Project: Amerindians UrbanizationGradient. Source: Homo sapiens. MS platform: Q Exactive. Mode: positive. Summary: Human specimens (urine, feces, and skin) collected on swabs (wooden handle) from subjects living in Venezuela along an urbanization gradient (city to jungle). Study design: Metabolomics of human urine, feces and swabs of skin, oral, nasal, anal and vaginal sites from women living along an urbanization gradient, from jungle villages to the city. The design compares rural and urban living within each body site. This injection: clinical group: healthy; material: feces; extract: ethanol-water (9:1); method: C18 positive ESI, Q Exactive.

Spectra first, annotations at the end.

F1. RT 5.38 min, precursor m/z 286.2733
57.0704 32 C4H9+
62.0605 100 C2H8NO+
69.0703 22 C5H9+
81.0701 21 C6H9+
83.0857 20 C6H11+
95.0856 23 C7H11+
97.1013 20 C7H13+
109.1013 18 C8H13+
268.2996 51
286.2733 16 precursor
F2. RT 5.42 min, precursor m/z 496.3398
58.0657 100 C3H8N+
76.0760 7 C3H10NO+
81.0701 5 C6H9+
95.0856 6 C7H11+
98.9843 11 H4O4P+
104.1071 9 C5H14NO+
155.0105 20 C3H8O5P+
173.0211 4 C3H10O6P+
184.0735 9 C5H15NO4P+
341.3055 33 C21H41O3+
F3. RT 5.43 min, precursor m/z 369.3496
72.0447 5 C3H6NO+
81.0701 5 C6H9+
86.0966 44 C5H12N+
95.0856 5 C7H11+
128.1071 47 C7H14NO+
145.1337 100 C7H17N2O+
310.3100 6 C20H40NO+
327.3370 5 C20H43N2O+
369.3485 29 precursor
F4. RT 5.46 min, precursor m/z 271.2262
57.0704 78 C4H9+
69.0703 60 C5H9+
71.0859 70 C5H11+
81.0702 85 C6H9+
83.0858 66 C6H11+
85.0650 62 C5H9O+
95.0857 100 C7H11+
109.1013 83 C8H13+
123.1170 60 C9H15+
243.1956 65
F5. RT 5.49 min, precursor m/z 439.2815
57.0704 14 C4H9+
71.0859 14 C5H11+
85.1013 8 C6H13+
89.0598 7 C4H9O2+
95.0856 9 C7H11+
98.9842 21 H4O4P+
127.0155 14 C2H8O4P+
155.0105 47 C3H8O5P+
183.0418 100 C5H12O5P+
313.2733 51 C19H37O3+
F6. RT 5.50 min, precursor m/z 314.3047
57.0704 21 C4H9+
69.0703 19 C5H9+
71.0859 16 C5H11+
72.0811 15 C4H10N+
76.0396 12 C2H6NO2+
86.0966 15 C5H12N+
90.0914 63 C4H12NO+
95.0856 14 C7H11+
104.1071 100 C5H14NO+
314.3060 23 precursor
F7. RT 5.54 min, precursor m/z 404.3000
97.1013 33 C7H13+
107.0856 20 C8H11+
125.0962 56 C8H13O+
135.0806 19 C9H11O+
151.0755 90 C9H11O2+
153.0911 22 C9H13O2+
171.1382 13 C10H19O2+
191.1068 25 C12H15O2+
217.1438 100 C11H21O4+
386.2808 14
F8. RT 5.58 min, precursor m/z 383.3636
72.0448 4 C3H6NO+
86.0966 45 C5H12N+
128.1071 45 C7H14NO+
145.1337 100 C7H17N2O+
324.3260 7 C21H42NO+
341.3531 5 C21H45N2O+
383.3642 31 precursor
F9. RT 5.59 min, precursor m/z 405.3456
69.0703 4 C5H9+
81.0702 5 C6H9+
95.0857 6 C7H11+
97.1012 4 C7H13+
107.0856 4 C8H11+
109.1013 6 C8H13+
121.1013 4
151.0756 6 C9H11O2+
217.1430 4
405.3456 100 precursor
F10. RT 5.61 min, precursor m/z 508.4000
67.0547 40 C5H7+
69.0703 65 C5H9+
81.0701 100 C6H9+
93.0700 53 C7H9+
95.0857 86 C7H11+
107.0857 56 C8H11+
109.1013 58 C8H13+
119.0857 40 C9H11+
121.1013 43
135.1169 41 C10H15+
F11. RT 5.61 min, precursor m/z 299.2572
57.0704 50 C4H9+
69.0703 74 C5H9+
71.0859 40 C5H11+
81.0701 77 C6H9+
83.0857 74 C6H11+
95.0856 100 C7H11+
97.1013 72 C7H13+
109.1013 68 C8H13+
123.1169 43 C9H15+
271.2267 97
F12. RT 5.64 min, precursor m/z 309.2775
69.0703 100 C5H9+
81.0701 89 C6H9+
83.0857 94 C6H11+
95.0856 92 C7H11+
97.1013 86 C7H13+
109.1013 68 C8H13+
121.1012 44
135.1169 41 C10H15+
245.2265 81 C18H29+
263.2368 65 C18H31O+
F13. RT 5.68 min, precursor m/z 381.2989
69.0703 19 C5H9+
71.0859 28 C5H11+
81.0701 31 C6H9+
87.0442 29 C4H7O2+
95.0856 31 C7H11+
99.0806 19 C6H11O+
109.1013 21 C8H13+
165.1276 47 C11H17O+
317.2476 100 C21H33O2+
363.2892 55 C23H39O3+
F14. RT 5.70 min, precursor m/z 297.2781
57.0704 74 C4H9+
69.0703 100 C5H9+
81.0701 88 C6H9+
83.0857 89 C6H11+
95.0856 88 C7H11+
97.1013 82 C7H13+
121.1012 78
135.1169 86 C10H15+
247.2421 83 C18H31+
256.2635 84
F15. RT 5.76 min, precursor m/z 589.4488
67.0547 67 C5H7+
69.0702 54 C5H9+
81.0701 88 C6H9+
83.0858 54 C6H11+
95.0856 100 C7H11+
97.1013 49 C7H13+
107.0856 44 C8H11+
109.1014 60 C8H13+
121.1014 51
125.0961 48 C8H13O+
F16. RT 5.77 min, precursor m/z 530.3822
81.0701 33 C6H9+
95.0856 51 C7H11+
109.1013 35 C8H13+
121.1013 37
135.1169 27 C10H15+
185.1326 36 C14H17+
189.1638 32 C14H21+
191.1795 100 C14H23+
203.1432 39 C14H19O+
453.3369 48 C30H45O3+
F17. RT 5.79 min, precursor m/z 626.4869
57.0340 6 C3H5O+
81.0701 12 C6H9+
89.0599 11 C4H9O2+
93.0702 6 C7H9+
95.0857 11 C7H11+
107.0858 6 C8H11+
109.1014 6 C8H13+
133.0864 6 C6H13O3+
283.2630 100 C18H35O2+
284.2666 8
F18. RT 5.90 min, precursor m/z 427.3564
69.0703 42 C5H9+
81.0702 66 C6H9+
95.0857 83 C7H11+
107.0857 41 C8H11+
109.1013 93 C8H13+
121.1013 41
123.1170 46 C9H15+
133.1014 63 C10H13+
409.3468 86 C29H45O+
427.3553 100 precursor
F19. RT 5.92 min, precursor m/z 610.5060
67.0546 59 C5H7+
69.0703 37 C5H9+
81.0702 100 C6H9+
93.0700 43 C7H9+
95.0857 97 C7H11+
97.1012 39 C7H13+
107.0858 39 C8H11+
109.1012 55 C8H13+
121.1012 53
279.2315 64 C18H31O2+
F20. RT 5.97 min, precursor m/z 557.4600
69.0703 25 C5H9+
81.0701 48 C6H9+
87.0442 100 C4H7O2+
93.0701 22 C7H9+
95.0856 54 C7H11+
109.1014 25 C8H13+
111.0805 24 C7H11O+
119.0856 28 C9H11+
121.1012 23
557.4579 77 precursor

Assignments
F1 (286.2733): [M+H]+ of NAE 15:0, C17H35NO2 (rule-based lipid annotation).
F2 (496.3398): Ion formula C24H51NO7P+; adduct and structure open. Likely class: Glycerophospholipids.
F3 (369.3496): C22H45N2O2+; most likely C22H44N2O2 as [M+H]+. No structure assigned.
Chance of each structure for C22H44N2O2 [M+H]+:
- CCCCCCCCCCCCCCC(=O)NCCCCCNC(C)=O (in silico) (0.13)
- other (0.87)
F4 (271.2262): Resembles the [M+H-H2O]+ spectrum of MG 18:1 (m/z 339.2894); the precursor differs by -C5H8. 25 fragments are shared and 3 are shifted. That gives C16H31O3+. The scaffold is a hypothesis.
F5 (439.2815): C21H44O7P+; most likely C21H43O7P as [M+H]+. No structure assigned. Likely class: Glycerophospholipids.
Chance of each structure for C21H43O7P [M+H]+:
- CCCCCCCCCCCCCCCC(=O)OCC(O)COP(=O)(O)OCC (0.48)
- CCCCCCCCCCCCCCCC(=O)OCC(O)COP(=O)(OC)OC (0.10)
- other (0.42)
F6 (314.3047): Ion formula C19H40NO2+; adduct and structure open.
F7 (404.3000): C21H42NO6+; most likely C21H38O6 as [M+NH4]+. No structure assigned.
Chance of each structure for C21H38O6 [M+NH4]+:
- CCOC(=O)CCCCCCCOC(=O)CCCCCCCC(=O)OCC (in silico) (0.12)
- CCOC(=O)CCCCCCCC(=O)OCCCCCCCCCC(=O)O (in silico) (0.07)
- other (0.81)
F8 (383.3636): C23H47N2O2+; most likely C23H46N2O2 as [M+H]+. No structure assigned.
Chance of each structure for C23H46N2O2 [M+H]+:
- CCCCCCCCCCCCCCCC(=O)NCCCCCNC(C)=O (in silico) (0.19)
- other (0.81)
F9 (405.3456): C23H46N2NaO2+; most likely C23H46N2O2 as [M+Na]+. No structure assigned. Another ion of the same compound would help confirm this.
F10 (508.4000): Level 3: related to the [M+NH4]+ ion of alisol A 24-acetate, CC(=O)OC(C(O)CC(C)C1=C2CC(O)C3C4(C)CCC(=O)C(C)(C)C4CCC3(C)C2(C)CC1)C(C)(C)O, with -C2H2O (-42.0106 Da). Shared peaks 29, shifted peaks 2. Ion C30H54NO5+, neutral C30H50O5. The formula is firmer than the structure.
F11 (299.2572): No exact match. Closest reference: FA 18:1 ([M+H]+ 283.2632), shifted by +15.9949 (+O). 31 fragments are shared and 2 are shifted. So [M+H]+ of C18H34O3. Likely change: an extra oxygen (hydroxylated or oxidized form). The link is tentative.
F12 (309.2775): C20H37O2+; most likely C20H36O2 as [M+H]+. No structure assigned.
F13 (381.2989): Ion formula C23H41O4+; adduct and structure open.
F14 (297.2781): Ion formula C19H37O2+; adduct and structure open.
F15 (589.4488): Ion formula C36H61O6+; adduct and structure open.
F16 (530.3822): C32H52NO5+; most likely C32H48O5 as [M+NH4]+. No structure assigned.
F17 (626.4869): C32H68NO10+; most likely C32H64O10 as [M+NH4]+. No structure assigned. Likely class: Fatty Acyls.
Chance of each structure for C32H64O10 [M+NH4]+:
- CCCCCCCCCCCCCCCC(=O)OCCOCCOCCOCCOCCOCCOCCOCCO (0.52)
- other (0.48)
F18 (427.3564): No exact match. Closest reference: Dipterocarpol, CC(C)=CCCC(C)(O)C1CCC2(C)C1CCC1C3(C)CCC(=O)C(C)(C)C3CCC12C ([M+H]+ 443.3884), shifted by -16.0313 (-CH4). (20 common, 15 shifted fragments) Likely C29H46O2, observed as [M+H]+. The link is tentative.
F19 (610.5060): Ion formula C36H68NO6+; adduct and structure open.
F20 (557.4600): Ion formula C36H61O4+; adduct and structure open.
